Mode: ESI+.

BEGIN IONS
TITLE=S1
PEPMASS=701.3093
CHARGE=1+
543.241 999
86.061 471 C4H8NO+
701.309 341 precursor
260.124 259 C10H18N3O5+
430.193 219 C16H32NO12+
171.076 146 C7H11N2O3+
159.076 142 C6H11N2O3+
284.124 121 C12H18N3O5+
155.081 101 C7H11N2O2+
227.102 100 C10H15N2O4+
127.087 96 C6H11N2O+
143.082 82 C6H11N2O2+
185.092 66 C8H13N2O3+
317.146 57
242.113 51 C10H16N3O4+
131.082 50 C5H11N2O2+
199.108 48 C9H15N2O3+
254.113 48 C11H16N3O4+
145.060 43 C5H9N2O3+
442.193 41 C17H32NO12+
272.124 38
157.097 36
END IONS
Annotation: Level 4: C27H48N4O17 | [M+H]+. Observed at 1.6 min.

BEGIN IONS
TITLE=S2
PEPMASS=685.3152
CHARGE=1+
129.102 999 C6H13N2O+
685.315 625 precursor
186.124 507 C8H16N3O2+
84.081 316 C5H10N+
86.061 178 C4H8NO+
318.129 150
171.076 127 C7H11N2O3+
143.081 78 C6H11N2O2+
368.193 45
205.082 45 C7H13N2O5+
169.097 36
141.102 30
END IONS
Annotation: Likely formula C28H44N8O12 ([M+H]+, ion C28H45N8O12+). Observed at 1.3 min.

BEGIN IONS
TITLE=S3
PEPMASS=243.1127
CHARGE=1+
243.113 999 precursor
152.058 887 C7H8N2O2+•
215.118 416 C13H15N2O+ loss of CO
86.097 295
187.123 252 C12H15N2+ loss of C2O2
151.050 181 C7H7N2O2+ loss of C7H8
160.112 107 C11H14N+ loss of C3HNO2
197.128 89
84.081 83 C5H10N+
114.092 65
120.081 60 C8H10N+
170.097 58 C12H12N+ loss of C2H3NO2
225.124 52
131.049 45 C9H7O+
114.055 39 C5H8NO2+
197.165 34
198.149 34
225.160 33
211.109 33
141.102 32
102.055 29
226.088 29
END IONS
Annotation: Composition C14H15N2O2+; not identified further. Observed at 0.3 min.

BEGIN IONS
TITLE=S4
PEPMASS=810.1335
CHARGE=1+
303.137 999
159.059 277 C6H11N2OS+
136.062 258 C5H6N5+
201.069 197
99.056 90
428.037 85
184.097 78
307.958 44
142.086 42
103.021 41
307.928 39
88.022 36
175.053 36
END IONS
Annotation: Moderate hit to Acetyl-CoA, CC(=O)SCCN=C(O)CCN=C(O)C(O)C(C)(C)COP(=O)(O)OP(=O)(O)OCC1OC(n2cnc3c(N)ncnc32)C(O)C1OP(=O)(O)O; C23H38N7O17P3S as [M+H]+. The formula is firmer than the structure. Observed at 0.3 min.

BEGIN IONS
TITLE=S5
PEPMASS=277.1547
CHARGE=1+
136.076 999 C8H10NO+
277.155 718 precursor
107.050 343 C7H7O+
120.081 329 C8H10N+
86.097 290 C5H12N+
180.102 250 C10H14NO2+ loss of C5H7NO
231.112 225 C13H15N2O2+ loss of C2H6O
171.113 183 C8H15N2O2+
249.160 172 C14H21N2O2+ loss of CO
204.138 101 C13H18NO+ loss of C2H3NO2
260.148 84
166.086 72 C9H12NO2+
259.108 66
84.045 58 C4H6NO+
232.133 49 C14H18NO2+ loss of CH3NO
91.055 45 C7H7+
86.061 40
130.087 33
185.107 32
121.065 30
END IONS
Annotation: Composition C15H21N2O3+; not identified further. Likely class: Carboxylic acids and derivatives. Observed at 0.4 min.
Candidates, with the chance of each: Cyclo(Tyr-Leu), CC(C)CC1NC(=O)C(Cc2ccc(O)cc2)NC1=O as [M+H]+: 0.11; CCC(C)C1NC(=O)C(Cc2ccc(O)cc2)NC1=O as [M+H]+: 0.11; H-Leu-Tyr-OH, CC(C)CC(N)C(=O)NC(Cc1ccc(O)cc1)C(=O)O as [M+H-H2O]+: 0.03; something else: 0.75

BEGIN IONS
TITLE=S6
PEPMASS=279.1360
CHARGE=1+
215.139 999 C10H19N2O3+ loss of CH4OS
279.136 436 precursor
169.133 337 C9H17N2O+
141.102 241 C7H13N2O+
233.132 206 C10H21N2O2S+ loss of CH2O2
86.061 121 C4H8NO+
136.076 71 C8H10NO+
262.111 68 C11H20NO4S+ loss of NH3
187.108 66 C8H15N2O3+ loss of C3H8OS
116.071 65 C5H10NO2+
120.081 58 C8H10N+
86.097 58 C5H12N+
132.066 55 C5H10NO3+
152.107 51 C9H14NO+
113.108 41 C6H13N2+
85.040 36
168.102 35
261.127 34
196.097 30
END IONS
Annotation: Likely formula C11H22N2O4S ([M+H]+, ion C11H23N2O4S+). Likely class: Carboxylic acids and derivatives. Observed at 2.0 min.

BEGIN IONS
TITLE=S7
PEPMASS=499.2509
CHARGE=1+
371.192 999 C16H27N4O6+
384.188 980 C16H26N5O6+
499.251 823 precursor
116.071 806 C5H10NO2+
366.177 804 C16H24N5O5+
173.092 801 C7H13N2O3+
171.113 700 C8H15N2O2+
238.119 564 C11H16N3O3+
199.108 534 C9H15N2O3+
181.097 529 C9H13N2O2+
256.129 450 C11H18N3O4+
327.166 430 C14H23N4O5+
309.156 420
353.182 410 C16H25N4O5+
155.082 317 C7H11N2O2+
481.241 313 C21H33N6O7+ loss of H2O
127.087 306 C6H11N2O+
274.140 297 C11H20N3O5+
240.098 274 C10H14N3O4+
284.124 272 C12H18N3O5+
226.118 251 C10H16N3O3+
115.087 178 C5H11N2O+
END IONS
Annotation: Likely formula C21H34N6O8 ([M+H]+, ion C21H35N6O8+). Likely class: Polypeptides. Observed at 2.0 min.

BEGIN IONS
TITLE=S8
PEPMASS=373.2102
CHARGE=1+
217.118 999 C9H17N2O4+
256.129 214 C11H18N3O4+
274.140 196 C11H20N3O5+ loss of C5H9NO
127.087 150 C6H11N2O+
155.081 136 C7H11N2O2+
199.108 119 C9H15N2O3+
355.198 73 C16H27N4O5+ loss of H2O
129.102 69 C6H13N2O+
187.071 39
175.119 33
254.149 31
157.096 31
END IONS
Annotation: Likely formula C16H28N4O6 ([M+H]+, ion C16H29N4O6+). Likely class: Polypeptides. Observed at 1.6 min.
Candidates for C16H28N4O6 [M+H]+, with the chance of each: CC(C)C(N)C(=O)NCC(=O)N1CCCC1C(=O)NC(C(=O)O)C(C)O (in silico): 0.16; something else: 0.84

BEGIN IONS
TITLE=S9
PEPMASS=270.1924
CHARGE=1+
270.192 999 precursor
211.144 757 C11H19N2O2+ loss of CH5N3
183.149 203 C10H19N2O+ loss of C2H5N3O
253.166 145 C12H21N4O2+ loss of NH3
98.060 45 C5H8NO+
210.160 38 C11H20N3O+ loss of CH4N2O
182.165 26
END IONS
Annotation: Composition C12H24N5O2+; not identified further. Likely class: Carboxylic acids and derivatives. Observed at 2.0 min.

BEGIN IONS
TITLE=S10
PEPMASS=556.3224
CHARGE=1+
556.321 999 precursor
312.166 150 C13H22N5O4+
255.145 111
215.114 69 C8H15N4O3+
127.087 58 C6H11N2O+
155.082 49 C7H11N2O2+
158.092 44 C6H12N3O2+
140.082 42 C6H10N3O+
115.087 41 C5H11N2O+
212.139 38 C10H18N3O2+
175.119 36 C6H15N4O2+
152.082 33 C7H10N3O+
116.071 32 C5H10NO2+
112.087 26 C5H10N3+
539.292 25 C23H39N8O7+ loss of NH3
129.102 23 C6H13N2O+
411.234 22 C18H31N6O5+
295.140 20
183.113 20 C9H15N2O2+
101.072 16 C4H9N2O+
213.124 16 C10H17N2O3+
269.162 16 C12H21N4O3+
END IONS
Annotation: Likely formula C23H41N9O7 ([M+H]+, ion C23H42N9O7+). Likely class: Polypeptides. Observed at 1.3 min.

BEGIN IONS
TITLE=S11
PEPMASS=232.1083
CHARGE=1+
232.108 999 precursor
139.087 257 C7H11N2O+ loss of C5H3NO
94.029 228 C5H4NO+
111.092 162 C6H11N2+
175.087 100 C10H11N2O+ loss of C2H3NO
137.071 56 C7H9N2O+ loss of C5H5NO
86.097 50
109.076 33 C6H9N2+
173.071 30 C10H9N2O+ loss of C2H5NO
204.113 30 C11H14N3O+ loss of CO
112.076 18 C6H10NO+
82.066 16 C5H8N+
86.061 15 C4H8NO+
77.006 13
186.149 13
83.061 13 C4H7N2+
87.100 13
130.087 12
77.002 12
215.103 11
132.102 11
84.081 9
END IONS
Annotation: Composition C12H14N3O2+; not identified further. Observed at 0.2 min.

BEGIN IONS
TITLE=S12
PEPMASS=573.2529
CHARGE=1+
387.187 999
217.118 832 C9H17N2O4+
171.076 228 C7H11N2O3+
86.061 164 C4H8NO+
155.082 93 C7H11N2O2+
143.082 92 C6H11N2O2+
127.087 91 C6H11N2O+
256.129 90 C11H18N3O4+
274.140 85 C11H20N3O5+
229.119 70
199.108 59 C9H15N2O3+
369.176 58
268.128 53
159.076 52 C6H11N2O3+
187.071 46 C7H11N2O4+
573.246 42 precursor
286.140 38
155.117 36
141.065 33
END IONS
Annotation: Likely formula C23H36N6O11 ([M+H]+, ion C23H37N6O11+). Likely class: Carboxylic acids and derivatives. Observed at 1.5 min.
Candidates for C23H36N6O11 [M+H]+, with the chance of each: CC(O)C(NC(=O)C1CCCN1C(=O)CNC(=O)C1CC(O)CN1C(=O)C(CCC(=O)O)NC(=O)CN)C(=O)O (in silico): 0.17; something else: 0.83

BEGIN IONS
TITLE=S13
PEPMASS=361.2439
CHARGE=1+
129.102 999 C6H13N2O+
361.245 278 precursor
230.150 275 C10H20N3O3+
84.081 173 C5H10N+
212.139 93 C10H18N3O2+
84.045 77 C4H6NO+
260.197 58 C12H26N3O3+
185.128 44 C9H17N2O2+
248.161 41 C10H22N3O4+
END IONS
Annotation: Likely formula C16H32N4O5 ([M+H]+, ion C16H33N4O5+). Likely class: Polypeptides. Observed at 1.1 min.
Candidates for C16H32N4O5 [M+H]+, with the chance of each: Thr-Lys-Leu, CC(C)CC(NC(=O)C(CCCCN)NC(=O)C(N)C(C)O)C(=O)O: 0.27; Thr-Lys-Ile, CCC(C)C(NC(=O)C(CCCCN)NC(=O)C(N)C(C)O)C(=O)O: 0.05; something else: 0.68

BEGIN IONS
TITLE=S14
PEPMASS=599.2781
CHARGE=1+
471.220 999
301.151 500
226.119 260 C10H16N3O3+
171.076 180 C7H11N2O3+
599.277 146 precursor
86.061 135 C4H8NO+
396.188 132
284.124 130
127.087 114 C6H11N2O+
115.087 114 C5H11N2O+
101.071 108 C4H9N2O+
187.071 90 C7H11N2O4+
285.156 87
186.087 84 C7H12N3O3+
155.082 84 C7H11N2O2+
204.098 81 C7H14N3O4+
351.166 65
358.173 65
143.081 58 C6H11N2O2+
198.124 52 C9H16N3O2+
368.192 44
224.103 41 C10H14N3O3+
END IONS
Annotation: Likely formula C24H38N8O10 ([M+H]+, ion C24H39N8O10+). Observed at 1.4 min.

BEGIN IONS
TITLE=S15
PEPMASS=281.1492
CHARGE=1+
136.076 999 C8H10NO+ tyrosine immonium
182.081 120
281.149 117 precursor
119.049 59 C8H7O+
91.055 48 C7H7+ benzyl/tropylium
165.055 43
235.144 38 C13H19N2O2+ loss of CH2O2
END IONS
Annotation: Tyrosyl-Valine, C14H20N2O4, [M+H]+, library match (level 2). SMILES C(C)(C)C(NC(=O)C(N)Cc1ccc(O)cc1)C(=O)O. Observed at 1.6 min.

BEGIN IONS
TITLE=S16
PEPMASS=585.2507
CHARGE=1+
229.118 999 C10H17N2O4+
399.187 703
171.076 276 C7H11N2O3+
86.061 118 C4H8NO+
132.066 118 C5H10NO3+
155.081 105 C7H11N2O2+
268.129 87 C12H18N3O4+
127.087 86 C6H11N2O+
286.140 82 C12H20N3O5+
143.082 75 C6H11N2O2+
END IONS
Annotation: Likely formula C24H36N6O11 ([M+H]+, ion C24H37N6O11+). Observed at 1.7 min.
Candidates for C24H36N6O11 [M+H]+, with the chance of each: NCC(=O)NC(CCC(=O)O)C(=O)N1CC(O)CC1C(=O)NCC(=O)N1CCCC1C(=O)N1CC(O)CC1C(=O)O (in silico): 0.13; something else: 0.87

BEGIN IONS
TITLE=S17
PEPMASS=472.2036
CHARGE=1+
286.140 999 C12H20N3O5+
116.071 417 C5H10NO2+
173.092 337 C7H13N2O3+
171.076 288 C7H11N2O3+
86.061 187 C4H8NO+
143.081 130 C6H11N2O2+
242.186 82 C12H24N3O2+
159.077 54 C6H11N2O3+
225.160 47 C12H21N2O2+
141.066 44 C6H9N2O2+
229.118 31
END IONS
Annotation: Likely formula C19H29N5O9 ([M+H]+, ion C19H30N5O9+). Likely class: Carboxylic acids and derivatives. Observed at 1.5 min.
Candidates for C19H29N5O9 [M+H]+, with the chance of each: NCC(=O)NC(CCC(=O)O)C(=O)N1CC(O)CC1C(=O)NCC(=O)N1CCCC1C(=O)O (in silico): 0.16; something else: 0.84

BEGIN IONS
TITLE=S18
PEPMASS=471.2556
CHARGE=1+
155.081 999 C7H11N2O2+
301.150 948 C12H21N4O5+
244.129 686 C10H18N3O4+
127.087 652 C6H11N2O+
226.119 515 C10H16N3O3+
471.256 336 precursor
169.097 246 C8H13N2O2+
143.118 209 C7H15N2O+
141.102 137 C7H13N2O+
241.155 120 C12H21N2O3+
396.224 115 C18H30N5O5+ loss of C2H5NO2
171.113 100 C8H15N2O2+
410.204 96 C18H28N5O6+ loss of C2H7NO
147.077 93 C5H11N2O3+
453.247 85 C20H33N6O6+ loss of H2O
167.082 73 C8H11N2O2+
368.229 71 C17H30N5O4+
198.123 62 C9H16N3O2+
283.141 59 C12H19N4O4+
297.156 58 C13H21N4O4+
173.092 48 C7H13N2O3+
115.087 48 C5H11N2O+
END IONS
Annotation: Likely formula C20H34N6O7 ([M+H]+, ion C20H35N6O7+). Likely class: Polypeptides. Observed at 1.9 min.
Candidates for C20H34N6O7 [M+H]+, with the chance of each: CC(N)C(=O)NC(C(=O)NCC(=O)N1CCCC1C(=O)NC(C)C(=O)NCC(=O)O)C(C)C (in silico): 0.11; something else: 0.89

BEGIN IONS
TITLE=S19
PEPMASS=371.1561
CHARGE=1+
203.103 999 C8H15N2O4+
353.145 395 C15H21N4O6+ loss of H2O
185.092 250 C8H13N2O3+
157.097 233 C7H13N2O2+
116.071 166 C5H10NO2+
266.113 142 C12H16N3O4+
371.155 94 precursor
169.061 93 C7H9N2O3+
325.150 67 C14H21N4O5+ loss of CH2O2
173.092 63 C7H13N2O3+
84.045 60 C4H6NO+
199.071 53 C8H11N2O4+
242.114 52 C10H16N3O4+
141.065 43 C6H9N2O2+
335.136 39
84.081 39
127.087 39
86.097 31
END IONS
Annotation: Likely formula C15H22N4O7 ([M+H]+, ion C15H23N4O7+). Likely class: Polypeptides. Observed at 1.9 min.
Candidates for C15H22N4O7 [M+H]+, with the chance of each: O=C1CCC(C(=O)NCC(=O)N2CCCC2C(=O)NC(CO)C(=O)O)N1 (in silico): 0.21; something else: 0.79

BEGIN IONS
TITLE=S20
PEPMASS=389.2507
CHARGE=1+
389.251 999 precursor
276.167 782 C10H22N5O4+
241.129 131 C10H17N4O3+
232.141 99 C8H18N5O3+
258.156 73 C10H20N5O3+
175.119 73 C6H15N4O2+
271.177 64 C12H23N4O3+
259.140 51 C10H19N4O4+
115.087 48 C5H11N2O+
371.193 40
158.092 38 C6H12N3O2+
345.225 34 C14H29N6O4+ loss of C2H4O
112.087 33 C5H10N3+
197.104 30
223.119 29
86.097 28
113.071 26
144.077 25
END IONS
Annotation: Likely formula C16H32N6O5 ([M+H]+, ion C16H33N6O5+). Likely class: Polypeptides. Observed at 1.1 min.

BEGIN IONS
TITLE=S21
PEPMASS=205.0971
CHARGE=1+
205.097 999 precursor
188.071 273 C11H10NO2+ loss of NH3
146.060 185 C9H8NO+ loss of C2H5NO
94.029 139 C5H4NO+
163.050 68 C8H7N2O2+ loss of C3H6
120.081 64 C8H10N+ loss of C3H3NO2
177.102 48 C10H13N2O+ loss of CO
190.073 35
144.081 31 C10H10N+ loss of CH3NO2
163.940 30
149.035 30 C7H5N2O2+ loss of C4H8
110.060 27 C6H8NO+ loss of C5H5NO
118.065 26 C8H8N+ loss of C3H5NO2
132.081 24 C9H10N+ loss of C2H3NO2
159.092 22 C10H11N2+ loss of CH2O2
181.951 20
84.081 18 C5H10N+
128.951 17
134.097 16 C9H12N+ loss of C2HNO2
177.066 14 C9H9N2O2+ loss of C2H4
170.060 10
146.961 10
END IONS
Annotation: Likely formula C11H12N2O2 ([M+H]+, ion C11H13N2O2+). Observed at 0.5 min.

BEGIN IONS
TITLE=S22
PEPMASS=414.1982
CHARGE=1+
286.140 999 C12H20N3O5+
116.071 458 C5H10NO2+
173.092 375 C7H13N2O3+
171.076 331 C7H11N2O3+
86.061 227 C4H8NO+
143.082 149 C6H11N2O2+
127.087 67 C6H11N2O+
414.196 47 precursor
101.071 39
155.081 39
299.135 35
242.113 30
END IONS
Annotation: Likely formula C17H27N5O7 ([M+H]+, ion C17H28N5O7+). Observed at 1.4 min.

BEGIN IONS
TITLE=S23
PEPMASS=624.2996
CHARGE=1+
624.299 999 precursor
496.240 934 C22H34N5O8+
171.076 874 C7H11N2O3+
229.118 845 C10H17N2O4+
454.229 648 C20H32N5O7+
127.087 606 C6H11N2O+
155.082 486 C7H11N2O2+
86.061 390 C4H8NO+
187.108 369 C8H15N2O3+
268.129 349
300.155 310
357.177 291
203.102 239 C8H15N2O4+
143.082 171 C6H11N2O2+
399.186 166 C17H27N4O7+
211.108 160 C10H15N2O3+
493.238 119 C19H35N5O10+•
132.065 105 C5H10NO3+
396.188 97
438.199 79 C19H28N5O7+
114.055 78 C5H8NO2+
226.119 75 C10H16N3O3+
END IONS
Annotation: Likely formula C27H41N7O10 ([M+H]+, ion C27H42N7O10+). Observed at 2.0 min.

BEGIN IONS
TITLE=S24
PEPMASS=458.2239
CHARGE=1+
169.133 999 C9H17N2O+
337.187 895
266.113 548 C12H16N3O4+
272.160 446 C12H22N3O4+
197.128 289 C10H17N2O2+
355.197 214 C16H27N4O5+
155.081 194 C7H11N2O2+
365.182 163 C17H25N4O5+ loss of C2H7NO3
458.223 152 precursor
383.193 136 C17H27N4O6+ loss of C2H5NO2
127.087 118 C6H11N2O+
116.071 115 C5H10NO2+
284.123 114 C12H18N3O5+
187.071 112 C7H11N2O4+
302.134 102 C12H20N3O6+
169.061 96 C7H9N2O3+
183.076 73 C8H11N2O3+
238.118 57 C11H16N3O3+
84.045 55 C4H6NO+
226.155 48 C11H20N3O2+
175.108 48 C7H15N2O3+
254.149 43 C12H20N3O3+
END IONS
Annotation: Likely formula C19H31N5O8 ([M+H]+, ion C19H32N5O8+). Likely class: Polypeptides. Observed at 1.9 min.
Candidates for C19H31N5O8 [M+H]+, with the chance of each: CC(C)C(NC(=O)C1CCCN1C(=O)CNC(=O)C(N)CCC(=O)O)C(=O)NCC(=O)O (in silico): 0.18; something else: 0.82

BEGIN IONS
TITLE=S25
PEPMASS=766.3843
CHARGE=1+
766.384 999 precursor
169.108 162 C7H13N4O+
286.140 136
189.087 95 C7H13N2O4+
112.087 95 C5H10N3+
553.262 88 C24H37N6O9+
127.087 76 C6H11N2O+
155.082 72 C7H11N2O2+
749.357 65 C32H49N10O11+ loss of NH3
197.103 64
171.076 46 C7H11N2O3+
268.129 37 C12H18N3O4+
86.061 25 C4H8NO+
456.211 24
157.109 23 C6H13N4O+
211.108 23 C10H15N2O3+
142.050 17 C6H8NO3+
140.082 17 C6H10N3O+
414.200 16
481.255 15
154.098 14 C7H12N3O+
610.288 14
END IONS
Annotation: Likely formula C32H51N11O11 ([M+H]+, ion C32H52N11O11+). Likely class: Carboxylic acids and derivatives. Observed at 1.5 min.

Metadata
Organism or sample type: Alteromonas
Mass spectrometer: Q Exactive
Genotype: wild type
Method: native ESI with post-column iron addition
Extract: PPL SPE, acidified to pH 2
Medium: iron-free medium
Title: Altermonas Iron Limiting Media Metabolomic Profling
